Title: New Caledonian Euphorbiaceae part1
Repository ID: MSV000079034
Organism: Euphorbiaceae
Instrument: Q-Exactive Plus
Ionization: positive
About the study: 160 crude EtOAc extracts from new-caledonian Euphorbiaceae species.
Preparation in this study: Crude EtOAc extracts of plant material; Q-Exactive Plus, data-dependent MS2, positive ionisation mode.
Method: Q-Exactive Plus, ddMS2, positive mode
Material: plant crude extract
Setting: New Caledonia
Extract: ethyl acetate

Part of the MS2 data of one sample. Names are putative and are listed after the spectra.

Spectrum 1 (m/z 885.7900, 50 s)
547.2330 6.1
531.2387 8.4
503.2435 6.2
189.1639 6.0
187.1481 6.2
175.1482 7.5
173.1325 8.4
163.1483 6.4
161.1323 16.7
159.1168 14.1
149.1324 16.8 "C11H17+"
147.1168 17.8
145.1012 10.5
135.1168 22.1
133.1012 18.3
131.0856 6.5
123.1169 15.3 "C9H15+"
122.1046 5.4
121.1013 47.4
119.0857 31.0
110.1047 5.9
109.1014 48.0 "C8H13+"
108.0889 5.3
107.0858 47.1 "C8H11+"
105.0701 31.4
97.1015 5.3 "C7H13+"
96.0893 5.0
95.0859 66.1 "C7H11+"
93.0703 50.8 "C7H9+"
91.0546 15.5
83.0859 9.3 "C6H11+"
82.0737 8.6
81.0704 100.0 "C6H9+"
79.0547 20.5 "C6H7+"
69.0705 27.0
67.0548 25.9
Spectrum 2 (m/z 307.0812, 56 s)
223.0607 3.3 "C11H11O5+ (loss of C4H4O2)"
195.0651 6.1 "C10H11O4+ (loss of C5H4O3)"
181.0491 4.3 "C9H9O4+ (loss of C6H6O3)"
177.0539 2.2 "C10H9O3+ (loss of C5H6O4)"
164.0423 2.2
163.0388 12.9 "C9H7O3+ (loss of C6H8O4)"
151.0386 4.0 "C8H7O3+ (loss of C7H8O4)"
150.9513 2.1
140.0422 14.9
139.0388 100.0 "C7H7O3+ (loss of C8H8O4)"
Spectrum 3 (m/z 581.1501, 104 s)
449.1057 8.2
431.0980 24.7 "C21H19O10+ (loss of C5H10O5)"
414.0874 3.2
413.0862 38.8 "C21H17O9+ (loss of C5H12O6)"
395.0758 12.2
384.0785 2.3
383.0749 18.7
371.0733 3.0
367.0801 8.0
359.0756 10.5 "C18H15O8+"
353.0657 25.9 "C19H13O7+"
339.0863 10.0 "C19H15O6+"
330.0670 13.0
329.0650 100.0 "C17H13O7+"
327.0507 2.1 "C17H11O7+"
311.0548 3.8 "C17H11O6+"
300.0581 2.9
299.0540 25.0
287.0542 3.5
217.0479 2.0

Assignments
1 (885.7900): C57H104O6, [M+H]+: TG 54:3 or an isomer (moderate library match).
2 (307.0812): Neutral formula C15H14O7 ([M+H]+); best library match Epigallocatechin, SMILES Oc1cc(O)c2c(c1)OC(c1cc(O)c(O)c(O)c1)C(O)C2.
3 (581.1501): Level 2: 2''-O-beta-D-Xylopyranosylorientin | C26H28O15 | [M+H]+ | O=c1cc(-c2ccc(O)c(O)c2)oc2c(C3OC(CO)C(O)C(O)C3OC3OCC(O)C(O)C3O)c(O)cc(O)c12 Stereochemistry is not determined.
